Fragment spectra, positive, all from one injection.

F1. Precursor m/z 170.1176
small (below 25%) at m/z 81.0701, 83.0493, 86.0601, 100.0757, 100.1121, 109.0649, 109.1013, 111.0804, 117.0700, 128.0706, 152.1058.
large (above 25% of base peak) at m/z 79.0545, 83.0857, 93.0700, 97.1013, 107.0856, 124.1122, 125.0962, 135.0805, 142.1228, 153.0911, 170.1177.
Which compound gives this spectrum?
The ion is C9H16NO2+. Possibly formed in the source. It comes off at 5.7 min.
Annotated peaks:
  170.1177 = precursor
  153.0911 = C9H13O2+
  142.1228 = C8H16NO+
  135.0805 = C9H11O+
  128.0706 = C6H10NO2+
  125.0962 = C8H13O+
  124.1122 = C8H14N+
  117.0700 = C9H9+
  111.0804 = C7H11O+
  109.1013 = C8H13+
  109.0649 = C7H9O+
  107.0856 = C8H11+
  100.1121 = C6H14N+
  100.0757 = C5H10NO+
  97.1013 = C7H13+
  93.0700 = C7H9+
  86.0601 = C4H8NO+
  83.0857 = C6H11+
  83.0493 = C5H7O+
  81.0701 = C6H9+
  79.0545 = C6H7+

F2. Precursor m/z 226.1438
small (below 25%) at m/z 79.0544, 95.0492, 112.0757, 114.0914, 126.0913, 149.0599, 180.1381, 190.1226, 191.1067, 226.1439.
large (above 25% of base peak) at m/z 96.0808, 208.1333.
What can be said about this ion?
The ion is C12H20NO3+. It comes off at 5.7 min.
Annotated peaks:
  226.1439 = precursor
  208.1333 = C12H18NO2+
  191.1067 = C12H15O2+
  190.1226 = C12H16NO+
  149.0599 = C9H9O2+
  114.0914 = C6H12NO+
  96.0808 = C6H10N+
  95.0492 = C6H7O+

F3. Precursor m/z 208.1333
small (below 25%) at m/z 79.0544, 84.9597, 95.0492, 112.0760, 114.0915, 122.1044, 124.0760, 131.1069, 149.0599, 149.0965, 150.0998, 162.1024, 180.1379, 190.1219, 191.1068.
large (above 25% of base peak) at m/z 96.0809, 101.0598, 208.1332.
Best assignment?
The ion is C12H18NO2+. It comes off at 5.7 min.
Annotated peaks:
  208.1332 = precursor
  191.1068 = C12H15O2+
  190.1219 = C12H16NO+
  149.0599 = C9H9O2+
  131.1069 = C7H15O2+
  124.0760 = C7H10NO+
  114.0915 = C6H12NO+
  101.0598 = C5H9O2+
  96.0809 = C6H10N+
  95.0492 = C6H7O+

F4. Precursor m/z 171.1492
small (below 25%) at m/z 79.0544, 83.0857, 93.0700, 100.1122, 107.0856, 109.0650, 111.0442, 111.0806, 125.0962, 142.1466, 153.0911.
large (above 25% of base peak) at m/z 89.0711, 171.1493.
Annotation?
Ion C9H19N2O+, likely [M+H]+ of C9H18N2O; structure open. It comes off at 5.7 min.
Annotated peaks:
  171.1493 = precursor
  125.0962 = C8H13O+
  111.0806 = C7H11O+
  107.0856 = C8H11+
  100.1122 = C6H14N+
  89.0711 = C3H9N2O+
  83.0857 = C6H11+

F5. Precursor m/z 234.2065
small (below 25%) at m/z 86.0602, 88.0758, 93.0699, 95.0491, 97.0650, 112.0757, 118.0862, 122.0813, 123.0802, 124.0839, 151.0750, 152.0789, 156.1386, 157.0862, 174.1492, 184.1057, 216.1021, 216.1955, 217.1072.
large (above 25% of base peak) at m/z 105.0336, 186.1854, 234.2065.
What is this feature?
The ion is C12H28NO3+. Class: Organonitrogen compounds. It comes off at 5.7 min.
Annotated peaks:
  234.2065 = precursor
  216.1955 = C12H26NO2+
  186.1854 = C11H24NO+
  174.1492 = C9H20NO2+
  123.0802 = C8H11O+
  122.0813 = C4H12NO3+
  118.0862 = C5H12NO2+
  112.0757 = C6H10NO+
  97.0650 = C6H9O+
  95.0491 = C6H7O+
  88.0758 = C4H10NO+

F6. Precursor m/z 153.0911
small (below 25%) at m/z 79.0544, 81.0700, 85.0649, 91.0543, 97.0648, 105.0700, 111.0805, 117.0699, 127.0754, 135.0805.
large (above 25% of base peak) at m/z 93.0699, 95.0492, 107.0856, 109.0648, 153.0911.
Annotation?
The ion is C9H13O2+. It comes off at 5.7 min.
Annotated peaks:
  153.0911 = precursor
  135.0805 = C9H11O+
  127.0754 = C7H11O2+
  117.0699 = C9H9+
  111.0805 = C7H11O+
  109.0648 = C7H9O+
  107.0856 = C8H11+
  97.0648 = C6H9O+
  95.0492 = C6H7O+
  93.0699 = C7H9+
  91.0543 = C7H7+
  85.0649 = C5H9O+
  81.0700 = C6H9+
  79.0544 = C6H7+

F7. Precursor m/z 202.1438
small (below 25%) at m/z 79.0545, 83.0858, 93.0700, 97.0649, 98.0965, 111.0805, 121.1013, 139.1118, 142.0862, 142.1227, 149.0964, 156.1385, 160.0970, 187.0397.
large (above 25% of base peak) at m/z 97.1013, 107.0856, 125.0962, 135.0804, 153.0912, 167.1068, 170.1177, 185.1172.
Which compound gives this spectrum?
The ion is C10H20NO3+. It comes off at 5.7 min.
Annotated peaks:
  185.1172 = C10H17O3+
  170.1177 = C9H16NO2+
  167.1068 = C10H15O2+
  160.0970 = C7H14NO3+
  156.1385 = C9H18NO+
  153.0912 = C9H13O2+
  149.0964 = C10H13O+
  142.1227 = C8H16NO+
  142.0862 = C7H12NO2+
  139.1118 = C9H15O+
  135.0804 = C9H11O+
  125.0962 = C8H13O+
  111.0805 = C7H11O+
  107.0856 = C8H11+
  98.0965 = C6H12N+
  97.1013 = C7H13+
  97.0649 = C6H9O+
  93.0700 = C7H9+
  83.0858 = C6H11+
  79.0545 = C6H7+

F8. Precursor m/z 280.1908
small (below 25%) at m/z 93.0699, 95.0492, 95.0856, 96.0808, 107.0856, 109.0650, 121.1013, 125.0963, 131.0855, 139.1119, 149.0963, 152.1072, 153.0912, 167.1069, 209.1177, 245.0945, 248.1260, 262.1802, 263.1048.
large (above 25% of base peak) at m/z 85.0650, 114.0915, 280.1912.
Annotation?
The ion is C16H26NO3+. It comes off at 5.7 min.
Annotated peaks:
  280.1912 = precursor
  262.1802 = C16H24NO2+
  209.1177 = C12H17O3+
  167.1069 = C10H15O2+
  153.0912 = C9H13O2+
  152.1072 = C9H14NO+
  149.0963 = C10H13O+
  139.1119 = C9H15O+
  125.0963 = C8H13O+
  114.0915 = C6H12NO+
  109.0650 = C7H9O+
  107.0856 = C8H11+
  96.0808 = C6H10N+
  95.0492 = C6H7O+
  85.0650 = C5H9O+

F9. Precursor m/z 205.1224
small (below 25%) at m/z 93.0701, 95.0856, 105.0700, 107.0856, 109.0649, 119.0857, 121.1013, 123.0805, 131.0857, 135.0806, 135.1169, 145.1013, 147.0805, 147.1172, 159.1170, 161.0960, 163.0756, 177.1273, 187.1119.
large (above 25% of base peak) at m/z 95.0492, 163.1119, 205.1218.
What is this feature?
The ion is C13H17O2+. It comes off at 5.7 min.
Annotated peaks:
  205.1218 = precursor
  187.1119 = C13H15O+
  177.1273 = C12H17O+
  163.1119 = C11H15O+
  163.0756 = C10H11O2+
  161.0960 = C11H13O+
  159.1170 = C12H15+
  147.1172 = C11H15+
  147.0805 = C10H11O+
  145.1013 = C11H13+
  135.1169 = C10H15+
  135.0806 = C9H11O+
  131.0857 = C10H11+
  123.0805 = C8H11O+
  119.0857 = C9H11+
  109.0649 = C7H9O+
  107.0856 = C8H11+
  105.0700 = C8H9+
  95.0856 = C7H11+
  95.0492 = C6H7O+
  93.0701 = C7H9+

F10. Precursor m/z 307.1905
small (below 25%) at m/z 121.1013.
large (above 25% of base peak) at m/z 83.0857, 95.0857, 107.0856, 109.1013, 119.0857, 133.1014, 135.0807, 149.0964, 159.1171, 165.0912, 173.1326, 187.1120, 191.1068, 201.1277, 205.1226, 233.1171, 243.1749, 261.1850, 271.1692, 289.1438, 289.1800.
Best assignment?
The ion is C18H27O4+. It comes off at 5.7 min.
Annotated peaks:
  289.1800 = C18H25O3+
  271.1692 = C18H23O2+
  261.1850 = C17H25O2+
  243.1749 = C17H23O+
  233.1171 = C14H17O3+
  205.1226 = C13H17O2+
  201.1277 = C14H17O+
  191.1068 = C12H15O2+
  187.1120 = C13H15O+
  173.1326 = C13H17+
  165.0912 = C10H13O2+
  159.1171 = C12H15+
  149.0964 = C10H13O+
  135.0807 = C9H11O+
  133.1014 = C10H13+
  119.0857 = C9H11+
  109.1013 = C8H13+
  107.0856 = C8H11+
  95.0857 = C7H11+
  83.0857 = C6H11+

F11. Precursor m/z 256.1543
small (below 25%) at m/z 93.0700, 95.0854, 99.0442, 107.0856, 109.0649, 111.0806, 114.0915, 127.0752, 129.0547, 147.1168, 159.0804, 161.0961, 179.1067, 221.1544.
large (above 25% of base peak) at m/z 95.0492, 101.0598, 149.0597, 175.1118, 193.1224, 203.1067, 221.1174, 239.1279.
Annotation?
The ion is C13H22NO4+. It comes off at 5.8 min.
Annotated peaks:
  239.1279 = C13H19O4+
  221.1174 = C13H17O3+
  203.1067 = C13H15O2+
  193.1224 = C12H17O2+
  179.1067 = C11H15O2+
  175.1118 = C12H15O+
  161.0961 = C11H13O+
  159.0804 = C11H11O+
  147.1168 = C11H15+
  129.0547 = C6H9O3+
  127.0752 = C7H11O2+
  111.0806 = C7H11O+
  109.0649 = C7H9O+
  107.0856 = C8H11+
  101.0598 = C5H9O2+
  99.0442 = C5H7O2+
  95.0854 = C7H11+
  95.0492 = C6H7O+
  93.0700 = C7H9+

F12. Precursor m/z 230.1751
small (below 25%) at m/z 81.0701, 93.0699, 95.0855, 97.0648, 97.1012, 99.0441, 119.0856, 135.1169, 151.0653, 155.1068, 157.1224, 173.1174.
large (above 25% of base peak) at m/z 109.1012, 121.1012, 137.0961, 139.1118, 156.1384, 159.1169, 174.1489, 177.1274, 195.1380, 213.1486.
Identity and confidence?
The ion is C12H24NO3+. It comes off at 5.8 min.
Annotated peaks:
  213.1486 = C12H21O3+
  195.1380 = C12H19O2+
  177.1274 = C12H17O+
  174.1489 = C9H20NO2+
  173.1174 = C9H17O3+
  159.1169 = C12H15+
  157.1224 = C9H17O2+
  156.1384 = C9H18NO+
  155.1068 = C9H15O2+
  139.1118 = C9H15O+
  137.0961 = C9H13O+
  135.1169 = C10H15+
  119.0856 = C9H11+
  109.1012 = C8H13+
  99.0441 = C5H7O2+
  97.1012 = C7H13+
  97.0648 = C6H9O+
  95.0855 = C7H11+
  93.0699 = C7H9+
  81.0701 = C6H9+

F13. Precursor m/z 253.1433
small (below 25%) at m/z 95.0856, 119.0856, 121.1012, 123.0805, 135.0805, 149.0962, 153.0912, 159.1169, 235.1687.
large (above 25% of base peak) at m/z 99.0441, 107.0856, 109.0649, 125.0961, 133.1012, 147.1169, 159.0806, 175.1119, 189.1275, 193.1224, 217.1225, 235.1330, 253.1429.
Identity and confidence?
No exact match. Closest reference: artemisinin, CC1CCC2C(C)C(=O)OC3OC4(C)CCC1C32OO4 ([M+H-H2O]+ 265.1434), shifted by -12.0000 (-C). That gives C14H21O4+. Treat the relationship as a lead only. It comes off at 5.8 min.
Annotated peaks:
  253.1429 = precursor
  235.1330 = C14H19O3+
  217.1225 = C14H17O2+
  193.1224 = C12H17O2+
  189.1275 = C13H17O+
  175.1119 = C12H15O+
  159.1169 = C12H15+
  159.0806 = C11H11O+
  153.0912 = C9H13O2+
  149.0962 = C10H13O+
  147.1169 = C11H15+
  135.0805 = C9H11O+
  133.1012 = C10H13+
  123.0805 = C8H11O+
  119.0856 = C9H11+
  109.0649 = C7H9O+
  107.0856 = C8H11+
  99.0441 = C5H7O2+
  95.0856 = C7H11+

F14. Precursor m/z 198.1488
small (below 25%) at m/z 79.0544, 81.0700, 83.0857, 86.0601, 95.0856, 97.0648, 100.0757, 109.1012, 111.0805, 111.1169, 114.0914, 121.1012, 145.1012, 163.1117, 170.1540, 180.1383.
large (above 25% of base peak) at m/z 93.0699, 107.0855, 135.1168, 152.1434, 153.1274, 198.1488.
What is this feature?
The ion is C11H20NO2+. It comes off at 5.8 min.
Annotated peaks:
  198.1488 = precursor
  180.1383 = C11H18NO+
  170.1540 = C10H20NO+
  163.1117 = C11H15O+
  153.1274 = C10H17O+
  152.1434 = C10H18N+
  145.1012 = C11H13+
  135.1168 = C10H15+
  114.0914 = C6H12NO+
  111.1169 = C8H15+
  111.0805 = C7H11O+
  109.1012 = C8H13+
  107.0855 = C8H11+
  100.0757 = C5H10NO+
  97.0648 = C6H9O+
  95.0856 = C7H11+
  93.0699 = C7H9+
  86.0601 = C4H8NO+
  83.0857 = C6H11+
  81.0700 = C6H9+
  79.0544 = C6H7+

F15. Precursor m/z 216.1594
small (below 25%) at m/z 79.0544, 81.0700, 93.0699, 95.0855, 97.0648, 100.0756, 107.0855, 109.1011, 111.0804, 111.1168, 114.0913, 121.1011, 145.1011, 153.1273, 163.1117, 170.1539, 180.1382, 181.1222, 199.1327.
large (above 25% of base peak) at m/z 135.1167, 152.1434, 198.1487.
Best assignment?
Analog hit: a known compound | CCCC(C)CC(CN)CC(=O)O | [M+H]+ | delta +27.9949 | +CO. Ion C11H22NO3+, neutral C11H21NO3. The scaffold is a hypothesis. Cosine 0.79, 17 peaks. It comes off at 5.9 min.
Annotated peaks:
  199.1327 = C11H19O3+
  198.1487 = C11H20NO2+
  181.1222 = C11H17O2+
  180.1382 = C11H18NO+
  170.1539 = C10H20NO+
  163.1117 = C11H15O+
  153.1273 = C10H17O+
  152.1434 = C10H18N+
  135.1167 = C10H15+
  111.1168 = C8H15+
  111.0804 = C7H11O+
  109.1011 = C8H13+
  107.0855 = C8H11+
  100.0756 = C5H10NO+
  97.0648 = C6H9O+
  95.0855 = C7H11+
  93.0699 = C7H9+
  81.0700 = C6H9+
  79.0544 = C6H7+

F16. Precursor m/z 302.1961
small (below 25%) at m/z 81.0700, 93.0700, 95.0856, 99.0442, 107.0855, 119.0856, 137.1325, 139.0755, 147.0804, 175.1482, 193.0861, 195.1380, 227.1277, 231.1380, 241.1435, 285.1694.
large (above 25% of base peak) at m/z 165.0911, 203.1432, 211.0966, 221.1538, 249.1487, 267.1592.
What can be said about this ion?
Ion C15H28NO5+, likely [M+NH4]+ of C15H24O5; structure open. It comes off at 5.9 min.
Annotated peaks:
  285.1694 = C15H25O5+
  267.1592 = C15H23O4+
  249.1487 = C15H21O3+
  241.1435 = C13H21O4+
  231.1380 = C15H19O2+
  227.1277 = C12H19O4+
  221.1538 = C14H21O2+
  203.1432 = C14H19O+
  195.1380 = C12H19O2+
  175.1482 = C13H19+
  165.0911 = C10H13O2+
  147.0804 = C10H11O+
  139.0755 = C8H11O2+
  137.1325 = C10H17+
  119.0856 = C9H11+
  107.0855 = C8H11+
  99.0442 = C5H7O2+
  95.0856 = C7H11+
  93.0700 = C7H9+
  81.0700 = C6H9+

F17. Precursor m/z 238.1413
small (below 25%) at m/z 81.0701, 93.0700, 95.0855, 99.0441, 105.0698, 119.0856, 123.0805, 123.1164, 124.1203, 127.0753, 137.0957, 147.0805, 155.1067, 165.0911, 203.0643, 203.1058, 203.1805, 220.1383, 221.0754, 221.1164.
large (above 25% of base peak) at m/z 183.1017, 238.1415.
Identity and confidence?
The ion is C11H21NNaO3+. This ion alone may not settle the call. It comes off at 5.9 min.
Annotated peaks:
  238.1415 = precursor
  183.1017 = C10H15O3+
  165.0911 = C10H13O2+
  155.1067 = C9H15O2+
  147.0805 = C10H11O+
  137.0957 = C9H13O+
  127.0753 = C7H11O2+
  123.1164 = C9H15+
  123.0805 = C8H11O+
  119.0856 = C9H11+
  105.0698 = C8H9+
  99.0441 = C5H7O2+
  95.0855 = C7H11+
  93.0700 = C7H9+
  81.0701 = C6H9+

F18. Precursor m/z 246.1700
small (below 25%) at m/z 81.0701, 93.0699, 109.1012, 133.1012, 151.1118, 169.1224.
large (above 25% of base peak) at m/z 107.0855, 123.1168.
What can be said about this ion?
The ion is C12H24NO4+. Class: Prenol lipids. It comes off at 5.9 min.
Annotated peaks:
  169.1224 = C10H17O2+
  151.1118 = C10H15O+
  133.1012 = C10H13+
  123.1168 = C9H15+
  109.1012 = C8H13+
  107.0855 = C8H11+
  93.0699 = C7H9+
  81.0701 = C6H9+

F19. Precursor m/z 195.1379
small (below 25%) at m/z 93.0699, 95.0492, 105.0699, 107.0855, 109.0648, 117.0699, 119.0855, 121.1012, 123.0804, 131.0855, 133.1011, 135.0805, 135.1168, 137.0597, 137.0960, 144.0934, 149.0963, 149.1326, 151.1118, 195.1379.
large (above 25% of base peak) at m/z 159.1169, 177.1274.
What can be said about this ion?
The ion is C12H19O2+. It comes off at 5.9 min.
Annotated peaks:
  195.1379 = precursor
  177.1274 = C12H17O+
  159.1169 = C12H15+
  149.1326 = C11H17+
  137.0597 = C8H9O2+
  135.1168 = C10H15+
  135.0805 = C9H11O+
  131.0855 = C10H11+
  123.0804 = C8H11O+
  119.0855 = C9H11+
  109.0648 = C7H9O+
  107.0855 = C8H11+
  93.0699 = C7H9+

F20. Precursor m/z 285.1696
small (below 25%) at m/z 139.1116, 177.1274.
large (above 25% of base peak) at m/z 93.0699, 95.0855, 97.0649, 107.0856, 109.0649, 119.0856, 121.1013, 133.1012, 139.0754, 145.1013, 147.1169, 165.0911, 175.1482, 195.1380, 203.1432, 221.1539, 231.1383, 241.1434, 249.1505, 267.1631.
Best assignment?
The ion is C15H25O5+. It comes off at 5.9 min.
Annotated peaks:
  241.1434 = C13H21O4+
  231.1383 = C15H19O2+
  221.1539 = C14H21O2+
  203.1432 = C14H19O+
  195.1380 = C12H19O2+
  177.1274 = C12H17O+
  175.1482 = C13H19+
  165.0911 = C10H13O2+
  147.1169 = C11H15+
  145.1013 = C11H13+
  139.1116 = C9H15O+
  139.0754 = C8H11O2+
  133.1012 = C10H13+
  119.0856 = C9H11+
  109.0649 = C7H9O+
  107.0856 = C8H11+
  97.0649 = C6H9O+
  95.0855 = C7H11+
  93.0699 = C7H9+

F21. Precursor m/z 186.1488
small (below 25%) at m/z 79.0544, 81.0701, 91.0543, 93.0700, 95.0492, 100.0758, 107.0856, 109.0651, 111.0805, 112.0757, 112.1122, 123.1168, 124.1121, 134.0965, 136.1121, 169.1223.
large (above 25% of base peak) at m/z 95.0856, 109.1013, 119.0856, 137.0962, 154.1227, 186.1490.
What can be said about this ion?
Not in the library, but it fragments like gabapentin (NCC1(CC(=O)O)CCCCC1) offset by +14.0157 = +CH2. Ion C10H20NO2+, neutral C10H19NO2. The link is tentative. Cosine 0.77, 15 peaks. It comes off at 5.9 min.
Annotated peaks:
  186.1490 = precursor
  154.1227 = C9H16NO+
  137.0962 = C9H13O+
  136.1121 = C9H14N+
  124.1121 = C8H14N+
  123.1168 = C9H15+
  119.0856 = C9H11+
  112.1122 = C7H14N+
  109.1013 = C8H13+
  107.0856 = C8H11+
  95.0856 = C7H11+
  93.0700 = C7H9+
  91.0543 = C7H7+
  81.0701 = C6H9+
  79.0544 = C6H7+

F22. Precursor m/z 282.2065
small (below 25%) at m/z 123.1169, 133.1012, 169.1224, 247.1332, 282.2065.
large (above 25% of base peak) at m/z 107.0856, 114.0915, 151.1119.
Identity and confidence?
The ion is C16H28NO3+. It comes off at 5.9 min.
Annotated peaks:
  282.2065 = precursor
  169.1224 = C10H17O2+
  151.1119 = C10H15O+
  123.1169 = C9H15+
  114.0915 = C6H12NO+
  107.0856 = C8H11+

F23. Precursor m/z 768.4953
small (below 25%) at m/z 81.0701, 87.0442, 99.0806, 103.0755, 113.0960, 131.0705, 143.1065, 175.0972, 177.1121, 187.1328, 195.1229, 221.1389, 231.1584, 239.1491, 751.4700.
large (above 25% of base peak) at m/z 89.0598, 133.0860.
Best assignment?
Ion C34H74NO17+, likely [M+NH4]+ of C34H70O17; structure open. It comes off at 6.0 min.
Annotated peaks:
  239.1491 = C10H23O6+
  231.1584 = C12H23O4+
  187.1328 = C10H19O3+
  177.1121 = C8H17O4+
  143.1065 = C8H15O2+
  133.0860 = C6H13O3+
  131.0705 = C6H11O3+
  113.0960 = C7H13O+
  99.0806 = C6H11O+
  89.0598 = C4H9O2+
  87.0442 = C4H7O2+
  81.0701 = C6H9+
Ranked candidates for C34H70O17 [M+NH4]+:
  7% CCC(CO)(COCCOCCOCCOCCOCCOCCOCCO)COCCOCCOCCOCCOCCOCCOCCO (in silico)
  4% CCC(COCCOCCOCCOCCO)(COCCOCCOCCOCCOCCO)COCCOCCOCCOCCOCCO (in silico)
  89% none of these

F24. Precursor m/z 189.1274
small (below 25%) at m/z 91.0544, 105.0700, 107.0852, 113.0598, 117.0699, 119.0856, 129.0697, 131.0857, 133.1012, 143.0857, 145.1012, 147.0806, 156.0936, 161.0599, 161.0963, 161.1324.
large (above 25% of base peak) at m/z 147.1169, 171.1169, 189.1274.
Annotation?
The ion is C13H17O+. It comes off at 6.0 min.
Annotated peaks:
  189.1274 = precursor
  171.1169 = C13H15+
  161.1324 = C12H17+
  161.0963 = C11H13O+
  156.0936 = C12H12+•
  147.1169 = C11H15+
  147.0806 = C10H11O+
  145.1012 = C11H13+
  143.0857 = C11H11+
  133.1012 = C10H13+
  131.0857 = C10H11+
  119.0856 = C9H11+
  105.0700 = C8H9+

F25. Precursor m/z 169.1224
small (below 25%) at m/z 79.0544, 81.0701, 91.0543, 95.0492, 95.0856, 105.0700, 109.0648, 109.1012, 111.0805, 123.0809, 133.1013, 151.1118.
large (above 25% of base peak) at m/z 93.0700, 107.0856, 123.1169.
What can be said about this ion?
The ion is C10H17O2+. It comes off at 6.0 min.
Annotated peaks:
  151.1118 = C10H15O+
  133.1013 = C10H13+
  123.1169 = C9H15+
  111.0805 = C7H11O+
  109.1012 = C8H13+
  109.0648 = C7H9O+
  107.0856 = C8H11+
  105.0700 = C8H9+
  95.0856 = C7H11+
  95.0492 = C6H7O+
  93.0700 = C7H9+
  91.0543 = C7H7+
  81.0701 = C6H9+

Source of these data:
Source given for the study: environmental samples
Mass spectrometer: Q Exactive
Study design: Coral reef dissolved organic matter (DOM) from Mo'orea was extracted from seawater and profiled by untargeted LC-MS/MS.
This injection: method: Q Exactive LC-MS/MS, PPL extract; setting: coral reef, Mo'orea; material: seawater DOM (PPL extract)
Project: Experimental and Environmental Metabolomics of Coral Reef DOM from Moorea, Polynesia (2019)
